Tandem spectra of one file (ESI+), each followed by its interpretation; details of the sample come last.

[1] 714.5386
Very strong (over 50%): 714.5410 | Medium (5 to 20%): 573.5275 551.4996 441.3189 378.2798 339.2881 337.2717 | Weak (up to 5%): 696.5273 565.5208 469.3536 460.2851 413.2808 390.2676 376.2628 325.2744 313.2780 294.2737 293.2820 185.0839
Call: Ion C40H77NO7P+, likely [M+H]+ of C40H76NO7P; structure open. Class: Glycerophospholipids. (p = 0.96). Eluted at 421 s.
Fragment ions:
- m/z 325.2744 C20H37O3+
- m/z 337.2717 C21H37O3+
- m/z 339.2881 C21H39O3+
- m/z 378.2798 C26H36NO+
- m/z 551.4996 C35H67O4+
- m/z 696.5273 C40H75NO6P+
- m/z 714.5410 C40H77NO7P+ precursor

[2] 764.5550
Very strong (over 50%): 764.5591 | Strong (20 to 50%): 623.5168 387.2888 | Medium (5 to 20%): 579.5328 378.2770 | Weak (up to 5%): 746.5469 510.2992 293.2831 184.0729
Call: The ion is C44H79NO7P+. (p = 0.95). Eluted at 421 s.
Fragment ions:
- m/z 184.0729 C5H15NO4P+
- m/z 387.2888 C25H39O3+
- m/z 510.2992 C27H45NO6P+
- m/z 579.5328 C37H71O4+
- m/z 623.5168 C38H72O4P+
- m/z 746.5469 C44H77NO6P+
- m/z 764.5591 C44H79NO7P+ precursor

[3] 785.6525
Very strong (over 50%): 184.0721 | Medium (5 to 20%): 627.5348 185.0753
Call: Ion C45H90N2O6P+, likely [M+H]+ of C45H89N2O6P; structure open. (p = 0.91). Eluted at 422 s.
Fragment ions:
- m/z 184.0721 C5H15NO4P+

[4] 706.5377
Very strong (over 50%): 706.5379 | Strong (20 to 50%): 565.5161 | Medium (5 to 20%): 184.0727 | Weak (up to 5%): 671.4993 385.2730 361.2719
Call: The ion is C38H77NO8P+. Class: Glycerophospholipids. (p = 0.98). Eluted at 424 s.
Fragment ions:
- m/z 184.0727 C5H15NO4P+
- m/z 361.2719 C23H37O3+
- m/z 565.5161 C36H69O4+
- m/z 706.5379 C38H77NO8P+ precursor

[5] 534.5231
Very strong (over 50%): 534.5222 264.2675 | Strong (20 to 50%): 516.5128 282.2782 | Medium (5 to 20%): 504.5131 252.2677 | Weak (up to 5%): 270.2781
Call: The ion is C35H68NO2+. Class: Sphingolipids. (p = 1.00). Eluted at 426 s.
Fragment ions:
- m/z 252.2677 C17H34N+
- m/z 264.2675 C18H34N+
- m/z 282.2782 C18H36NO+
- m/z 504.5131 C34H66NO+
- m/z 516.5128 C35H66NO+
- m/z 534.5222 C35H68NO2+ precursor

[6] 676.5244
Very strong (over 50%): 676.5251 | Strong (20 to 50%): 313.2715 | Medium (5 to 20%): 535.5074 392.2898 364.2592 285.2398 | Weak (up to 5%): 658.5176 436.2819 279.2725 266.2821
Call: Ion C37H75NO7P+, likely [M+H]+ of C37H74NO7P; structure open. (p = 0.94). Eluted at 427 s.
Fragment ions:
- m/z 313.2715 C19H37O3+
- m/z 364.2592 C18H39NO4P+
- m/z 392.2898 C20H43NO4P+
- m/z 436.2819 C21H43NO6P+
- m/z 535.5074 C35H67O3+
- m/z 658.5176 C37H73NO6P+
- m/z 676.5251 C37H75NO7P+ precursor

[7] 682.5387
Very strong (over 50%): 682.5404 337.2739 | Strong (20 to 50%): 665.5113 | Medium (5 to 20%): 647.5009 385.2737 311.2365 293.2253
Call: Level 3: DG 18:2_22:6 | C43H68O5 | [M+NH4]+. Eluted at 427 s.
Fragment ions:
- m/z 293.2253 C22H29+
- m/z 311.2365 C22H31O+
- m/z 337.2739 C21H37O3+
- m/z 385.2737 C25H37O3+
- m/z 647.5009 C43H67O4+
- m/z 665.5113 C43H69O5+
- m/z 682.5404 C43H72NO5+ precursor

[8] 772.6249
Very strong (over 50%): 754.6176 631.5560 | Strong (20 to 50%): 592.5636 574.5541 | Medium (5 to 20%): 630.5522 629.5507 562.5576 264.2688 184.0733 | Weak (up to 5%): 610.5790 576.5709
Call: Lipid HexCer 38:1;O3 (C44H85NO9, [M+H]+); chains and positions are not fixed. (p = 0.95). Eluted at 431 s.
Fragment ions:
- m/z 264.2688 C18H34N+
- m/z 562.5576 C37H72NO2+
- m/z 574.5541 C38H72NO2+
- m/z 592.5636 C38H74NO3+
- m/z 629.5507 C41H73O4+
- m/z 754.6176 C44H84NO8+

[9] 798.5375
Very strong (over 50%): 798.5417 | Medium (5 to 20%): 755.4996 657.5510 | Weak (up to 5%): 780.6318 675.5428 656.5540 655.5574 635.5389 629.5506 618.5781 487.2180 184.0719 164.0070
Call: Lipid PE O-40:7 (C45H78NO7P, [M+Na]+); chains and positions are not fixed. This ion alone may not settle the call. (p = 0.90). Eluted at 432 s.
Fragment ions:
- m/z 618.5781 C40H76NO3+
- m/z 755.4996 C43H73NaO7P+
- m/z 798.5417 C45H78NNaO7P+ precursor

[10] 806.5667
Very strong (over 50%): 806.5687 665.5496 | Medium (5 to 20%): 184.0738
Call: The ion is C46H81NO8P+. (p = 0.99). Eluted at 432 s.
Fragment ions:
- m/z 184.0738 C5H15NO4P+
- m/z 665.5496 C44H73O4+
- m/z 806.5687 C46H81NO8P+ precursor

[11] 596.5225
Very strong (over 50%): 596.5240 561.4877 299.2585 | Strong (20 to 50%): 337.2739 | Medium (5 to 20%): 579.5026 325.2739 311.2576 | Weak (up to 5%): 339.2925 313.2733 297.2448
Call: Lipid: DG 15:0_18:2 (C36H66O5, [M+NH4]+). Chain lengths come from the fragments; sn-positions and double-bond positions are open. Eluted at 436 s.
Fragment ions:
- m/z 299.2585 C18H35O3+
- m/z 311.2576 C19H35O3+
- m/z 325.2739 C20H37O3+
- m/z 337.2739 C21H37O3+
- m/z 561.4877 C36H65O4+
- m/z 596.5240 C36H70NO5+ precursor

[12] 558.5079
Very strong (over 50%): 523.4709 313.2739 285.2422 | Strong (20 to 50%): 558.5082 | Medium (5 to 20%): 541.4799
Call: Head-group and chain ions give diacylglycerol: DG 14:0_16:0, C33H64O5, [M+NH4]+. Branching and the place of the chain on the backbone are not determined. Eluted at 439 s.
Fragment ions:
- m/z 285.2422 C17H33O3+
- m/z 313.2739 C19H37O3+
- m/z 523.4709 C33H63O4+
- m/z 541.4799 C33H65O5+
- m/z 558.5082 C33H68NO5+ precursor

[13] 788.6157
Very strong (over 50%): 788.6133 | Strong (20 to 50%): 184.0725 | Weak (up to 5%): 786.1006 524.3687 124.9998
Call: [M+H]+ of PC 36:1, C44H86NO8P (rule-based lipid annotation). Eluted at 440 s.
Fragment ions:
- m/z 124.9998 C2H6O4P+
- m/z 184.0725 C5H15NO4P+
- m/z 524.3687 C26H55NO7P+
- m/z 788.6133 C44H87NO8P+ precursor

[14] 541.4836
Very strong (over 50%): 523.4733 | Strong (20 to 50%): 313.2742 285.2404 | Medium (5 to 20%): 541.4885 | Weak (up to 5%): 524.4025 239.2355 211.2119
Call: Ion C33H65O5+, likely [M+H]+ of C33H64O5; structure open. Class: Glycerolipids. (p = 1.00). Eluted at 441 s.
Fragment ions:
- m/z 285.2404 C17H33O3+
- m/z 313.2742 C19H37O3+
- m/z 523.4733 C33H63O4+

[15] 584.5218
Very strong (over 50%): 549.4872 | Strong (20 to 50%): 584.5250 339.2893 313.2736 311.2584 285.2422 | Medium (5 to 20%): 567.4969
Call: diacylglycerol; DG 32:1; C35H66O5; [M+NH4]+. Eluted at 442 s.
Fragment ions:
- m/z 285.2422 C17H33O3+
- m/z 311.2584 C19H35O3+
- m/z 313.2736 C19H37O3+
- m/z 339.2893 C21H39O3+
- m/z 549.4872 C35H65O4+
- m/z 567.4969 C35H67O5+
- m/z 584.5250 C35H70NO5+ precursor

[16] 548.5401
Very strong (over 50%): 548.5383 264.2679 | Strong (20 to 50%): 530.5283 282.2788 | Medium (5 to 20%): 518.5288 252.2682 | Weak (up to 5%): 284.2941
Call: The ion is C36H70NO2+. (p = 1.00). Eluted at 444 s.
Fragment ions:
- m/z 252.2682 C17H34N+
- m/z 264.2679 C18H34N+
- m/z 282.2788 C18H36NO+
- m/z 518.5288 C35H68NO+
- m/z 530.5283 C36H68NO+
- m/z 548.5383 C36H70NO2+ precursor

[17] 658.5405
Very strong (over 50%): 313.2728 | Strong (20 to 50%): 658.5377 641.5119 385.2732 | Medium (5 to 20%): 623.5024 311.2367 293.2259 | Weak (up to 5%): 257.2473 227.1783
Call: Level 3: DG 16:0_22:6 | C41H68O5 | [M+NH4]+. Double-bond positions are not determined. Eluted at 444 s.
Fragment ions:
- m/z 293.2259 C22H29+
- m/z 311.2367 C22H31O+
- m/z 313.2728 C19H37O3+
- m/z 385.2732 C25H37O3+
- m/z 623.5024 C41H67O4+
- m/z 641.5119 C41H69O5+
- m/z 658.5377 C41H72NO5+ precursor

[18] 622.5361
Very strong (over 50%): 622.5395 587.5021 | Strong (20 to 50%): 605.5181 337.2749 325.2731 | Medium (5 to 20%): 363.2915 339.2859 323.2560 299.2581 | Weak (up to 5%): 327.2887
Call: Best ion formula, uncertain: C38H72NO5+. Eluted at 446 s.
Fragment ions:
- m/z 299.2581 C18H35O3+
- m/z 323.2560 C20H35O3+
- m/z 325.2731 C20H37O3+
- m/z 337.2749 C21H37O3+
- m/z 587.5021 C38H67O4+
- m/z 622.5395 C38H72NO5+ precursor

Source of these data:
Organism or sample type: Mus musculus
This injection: method: positive mode; material: tibialis anterior skeletal muscle; genotype: wild type
Study: Metabolomics Workbench ST000753 - GNPS - Comparison of the metabolome and lipidome of wild type and mdx/mTR mice
